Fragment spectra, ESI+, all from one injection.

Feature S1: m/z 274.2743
53.0397|4 C4H5+
57.0708|10 C4H9+
62.0245|4
67.0557|4
69.0709|4 C5H9+
70.0660|23
79.0550|4 C6H7+
88.0765|8
91.0548|8
102.0921|5
106.0868|5
269.1422|5
274.2739|100 precursor
Ion formula C16H36NO2+; adduct and structure open. (p = 1.00). RT 281 s. Energy setting: 60.

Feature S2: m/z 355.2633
55.0552|44 C4H7+
67.0551|47 C5H7+
69.0708|17 C5H9+
79.0549|62 C6H7+
81.0707|68 C6H9+
91.0548|66 C7H7+
93.0706|45 C7H9+
95.0862|40 C7H11+
105.0704|100 C8H9+
107.0863|46 C8H11+
117.0703|26 C9H9+
119.0859|45 C9H11+
121.1014|26 C9H13+
129.0702|23 C10H9+
131.0857|46 C10H11+
133.1018|28 C10H13+
135.1168|19 C10H15+
143.0860|23 C11H11+
145.1014|33 C11H13+
157.1015|24 C12H13+
159.1170|32 C12H15+
355.2646|70 precursor
Ion formula C24H35O2+; adduct and structure open. Class: Steroids and steroid derivatives. (p = 0.99). RT 277 s. Energy setting: 60.

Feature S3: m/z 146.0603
64.9282|1
73.0293|2
77.0394|1
91.0548|5 C7H7+
95.0497|3
119.0497|3 C8H7O+
128.0497|55 C9H6N+
129.0449|4
129.0533|2
146.0602|100 precursor
Ion formula C9H8NO+; adduct and structure open. (p = 1.00). RT 210 s. Energy setting: 60.

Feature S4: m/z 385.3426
53.0396|5 C4H5+
55.0551|34 C4H7+
65.0395|14 C5H5+
67.0553|42 C5H7+
72.0817|100 C4H10N+
79.0550|32 C6H7+
81.0706|14 C6H9+
91.0548|27 C7H7+
93.0706|26 C7H9+
95.0500|8 C6H7O+
95.0863|8 C7H11+
105.0704|28 C8H9+
128.0613|6
131.0859|9 C10H11+
149.0234|35
193.0501|9
210.2670|6
270.2240|6
350.3041|39
367.3323|47
C22H45N2O3+; most likely C22H44N2O3 as [M+H]+. No structure assigned. Class: Fatty Acyls. (p = 0.93). RT 257 s. Energy setting: 60.

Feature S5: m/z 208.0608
65.0395|3
79.0550|3
84.9604|3
89.0392|9 C7H5+
91.0550|3
92.0502|5 C6H6N+
106.0658|3
107.0495|3
116.0499|29 C8H6N+
134.0603|18 C8H8NO+
144.0447|16 C9H6NO+
148.0396|3
162.0552|100 C9H8NO2+
208.0607|3 precursor
C10H10NO4+; most likely C10H9NO4 as [M+H]+. No structure assigned. (p = 0.99). RT 193 s. Energy setting: 60.
Chance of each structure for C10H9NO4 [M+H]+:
- 2-(7-hydroxy-2-oxo-1,3-dihydroindol-3-yl)acetic acid, O=C(O)CC1C(=O)Nc2c(O)cccc21, p=0.14
- 2-(6-hydroxy-2-oxo-1,3-dihydroindol-3-yl)acetic acid, O=C(O)CC1C(=O)Nc2cc(O)ccc21, p=0.05
- 2-(5-hydroxy-2-oxo-1,3-dihydroindol-3-yl)acetic acid, O=C(O)CC1C(=O)Nc2ccc(O)cc21 (in silico), p=0.03
- not listed, p=0.78

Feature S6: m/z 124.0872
80.0505|100 C5H6N+
83.0610|47 C4H7N2+
96.0447|94
Ion formula C6H10N3+; adduct and structure open. (p = 0.97). RT 236 s. Energy setting: 60.

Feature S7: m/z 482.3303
67.0551|6 C5H7+
75.0271|100 C3H7S+
79.0549|4 C6H7+
81.0708|4 C6H9+
91.0550|7 C7H7+
92.0534|9 C3H10NS+
93.0704|5 C7H9+
95.0862|6 C7H11+
105.0704|6 C8H9+
107.0858|2
119.0859|4 C9H11+
434.3252|2
Ion formula C27H48NO4S+; adduct and structure open. Class: Steroids and steroid derivatives. (p = 0.98). RT 288 s. Energy setting: 60.

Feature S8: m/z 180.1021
56.9430|5
56.9657|43
57.9357|57
70.9427|5
72.9379|6
79.0550|9 C6H7+
91.0550|8 C7H7+
93.0705|4 C7H9+
95.0498|5 C6H7O+
97.9918|4
98.9619|5
106.0656|22 C7H8N+
107.0736|11 C7H9N+•
116.9723|65
120.0812|100 C8H10N+
121.0891|64 C8H11N+•
122.0367|4
137.0602|8 C8H9O2+
138.0915|5 C8H12NO+
139.9881|10
162.0914|5 C10H12NO+
180.1020|54 precursor
Ion formula C10H14NO2+; adduct and structure open. (p = 0.98). RT 234 s. Energy setting: 60.

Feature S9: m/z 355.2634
55.0551|36 C4H7+
67.0551|47 C5H7+
79.0551|53 C6H7+
81.0706|70 C6H9+
91.0549|81 C7H7+
93.0705|53 C7H9+
95.0498|20 C6H7O+
95.0861|37 C7H11+
105.0704|100 C8H9+
107.0861|40 C8H11+
109.1017|16 C8H13+
117.0702|22 C9H9+
119.0859|43 C9H11+
129.0702|21 C10H9+
131.0859|36 C10H11+
133.1014|32 C10H13+
143.0856|22 C11H11+
145.1015|33 C11H13+
147.1172|18 C11H15+
157.1013|22 C12H13+
159.1169|28 C12H15+
355.2640|77 precursor
Ion formula C24H35O2+; adduct and structure open. Class: Steroids and steroid derivatives. (p = 0.99). RT 246 s. Energy setting: 60.

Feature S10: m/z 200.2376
55.9353|4
57.0708|15 C4H9+
72.9380|2
76.9337|1
85.1020|5 C6H13+
114.1283|2 C7H16N+
116.1438|39 C7H18N+
117.1474|2
128.9509|1
184.0344|1
200.2375|100 precursor
Ion formula C13H30N+; adduct and structure open. (p = 1.00). RT 251 s. Energy setting: 60.

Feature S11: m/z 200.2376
55.9354|3
57.0708|5 C4H9+
71.9301|1
72.9380|2
76.9338|1
85.1019|1 C6H13+
90.9485|1
116.1439|14 C7H18N+
128.9510|1
146.9620|1
200.2376|100 precursor
Ion formula C13H30N+; adduct and structure open. Class: Organonitrogen compounds. (p = 1.00). RT 262 s. Energy setting: 60.

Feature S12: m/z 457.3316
55.0552|21 C4H7+
67.0551|71 C5H7+
79.0549|58 C6H7+
81.0706|72 C6H9+
91.0548|75 C7H7+
93.0704|85 C7H9+
95.0496|16 C6H7O+
95.0864|67 C7H11+
105.0704|100 C8H9+
107.0860|67 C8H11+
109.1017|14 C8H13+
117.0699|16 C9H9+
119.0860|91 C9H11+
121.1017|44 C9H13+
131.0856|21 C10H11+
133.1014|43 C10H13+
143.0851|20
145.1015|66 C11H13+
147.1169|16 C11H15+
149.0959|18 C10H13O+
157.1006|18
159.1167|34
Ion formula C29H45O4+; adduct and structure open. (p = 0.99). RT 301 s. Energy setting: 60.

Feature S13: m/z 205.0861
55.9353|3
57.0708|13 C4H9+
65.0394|49 C5H5+
67.0551|2
72.9380|24
79.0552|4
90.9484|9
91.0548|9 C7H7+
93.0341|9 C6H5O+
95.0493|2
105.0705|4
111.0444|8 C6H7O2+
113.9642|12
121.0287|34 C7H5O2+
121.0399|8
131.9746|10
149.0235|100 C8H5O3+
154.9912|2
Monobutyl phthalate, CCCCOC(=O)c1ccccc1C(=O)O or a close isomer (C12H14O4, [M+H-H2O]+). (p = 0.90). RT 253 s. Energy setting: 60.
Chance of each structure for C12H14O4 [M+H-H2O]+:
- Monobutyl phthalate, CCCCOC(=O)c1ccccc1C(=O)O, p=0.46
- not listed, p=0.54

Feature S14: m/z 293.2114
53.0395|26 C4H5+
55.0187|26 C3H3O+
55.0552|74 C4H7+
56.9657|21
67.0551|97 C5H7+
69.0707|21 C5H9+
79.0550|100 C6H7+
81.0342|29 C5H5O+
81.0706|63 C6H9+
91.0550|76 C7H7+
93.0705|43 C7H9+
95.0498|87 C6H7O+
95.0863|51 C7H11+
105.0704|50 C8H9+
107.0860|35 C8H11+
108.0815|55
109.0653|12 C7H9O+
119.0858|29 C9H11+
123.0810|11 C8H11O+
151.1117|41 C10H15O+
168.1020|27
275.2011|21 C18H27O2+
Ion formula C18H29O3+; adduct and structure open. (p = 1.00). RT 229 s. Energy setting: 60.

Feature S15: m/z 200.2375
55.9353|16
57.0708|25 C4H9+
71.9301|3
72.9381|10
76.9338|7
85.1018|6 C6H13+
90.9487|2
114.1282|2
116.1438|63 C7H18N+
128.9509|6
146.9617|3
200.2375|100 precursor
Ion formula C13H30N+; adduct and structure open. Class: Organonitrogen compounds. (p = 1.00). RT 273 s. Energy setting: 60.

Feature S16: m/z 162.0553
79.0552|1
89.0392|10 C7H5+
91.0548|1
116.0499|42 C8H6N+
117.0533|2
134.0602|3 C8H8NO+
144.0445|19 C9H6NO+
145.0482|1
162.0551|100 precursor
C9H8NO2+; most likely C9H7NO2 as [M+H]+. No structure assigned. (p = 0.97). RT 197 s. Energy setting: 60.

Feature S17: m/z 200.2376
55.9353|7
57.0708|9 C4H9+
71.9301|1
72.9380|3
76.9338|2
85.1019|3 C6H13+
90.9483|1
116.1438|18 C7H18N+
117.9599|1
128.9509|3
135.9454|1
146.9613|2
148.9766|1
200.2375|100 precursor
Ion formula C13H30N+; adduct and structure open. (p = 1.00). RT 229 s. Energy setting: 60.

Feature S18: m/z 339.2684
55.0552|36 C4H7+
67.0552|57 C5H7+
69.0707|21 C5H9+
79.0551|58 C6H7+
81.0706|84 C6H9+
91.0548|63 C7H7+
93.0705|55 C7H9+
95.0862|46 C7H11+
105.0704|100 C8H9+
107.0861|60 C8H11+
117.0703|26 C9H9+
119.0858|61 C9H11+
131.0855|43 C10H11+
133.1014|38 C10H13+
135.1171|21 C10H15+
143.0857|25 C11H11+
145.1015|32 C11H13+
157.1010|26 C12H13+
159.1173|43 C12H15+
161.1324|26 C12H17+
321.2577|80
339.2684|91 precursor
Ion formula C24H35O+; adduct and structure open. (p = 0.97). RT 308 s. Energy setting: 60.

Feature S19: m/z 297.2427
55.0552|79 C4H7+
57.0710|11 C4H9+
67.0552|100 C5H7+
69.0706|59 C5H9+
79.0550|53 C6H7+
81.0706|98 C6H9+
91.0548|25 C7H7+
93.0705|30 C7H9+
95.0861|57 C7H11+
107.0863|14 C8H11+
121.1018|13 C9H13+
232.7845|12
Ion formula C18H33O3+; adduct and structure open. (p = 1.00). RT 279 s. Energy setting: 60.

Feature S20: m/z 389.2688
55.0551|52 C4H7+
67.0552|54 C5H7+
79.0551|66 C6H7+
81.0708|46 C6H9+
91.0550|100 C7H7+
93.0705|73 C7H9+
95.0497|27 C6H7O+
95.0860|60 C7H11+
105.0703|94 C8H9+
107.0862|58 C8H11+
117.0703|24 C9H9+
119.0859|58 C9H11+
129.0700|31 C10H9+
131.0857|36 C10H11+
133.1013|34 C10H13+
143.0855|28 C11H11+
145.1016|37 C11H13+
157.1012|37 C12H13+
159.1171|30 C12H15+
169.1015|25 C13H13+
353.2474|78
371.2559|40
Ion formula C24H37O4+; adduct and structure open. (p = 0.99). RT 249 s. Energy setting: 60.

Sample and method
Instrument: Thermo Q Exactive Orbitrap
Run type: pooled QC
Sample: duration: 2 weeks; chromatography: Reversed phase; ACQUITY UPLC HSS T3 (100 x 2.1mm, 1.8um); material: Feces
Study: Bashaga Mongolian medicine anti-liver based on ' intestinal flora-tryptophan metabolism-liver axis ' Study on the mechanism of fiber action
Accession: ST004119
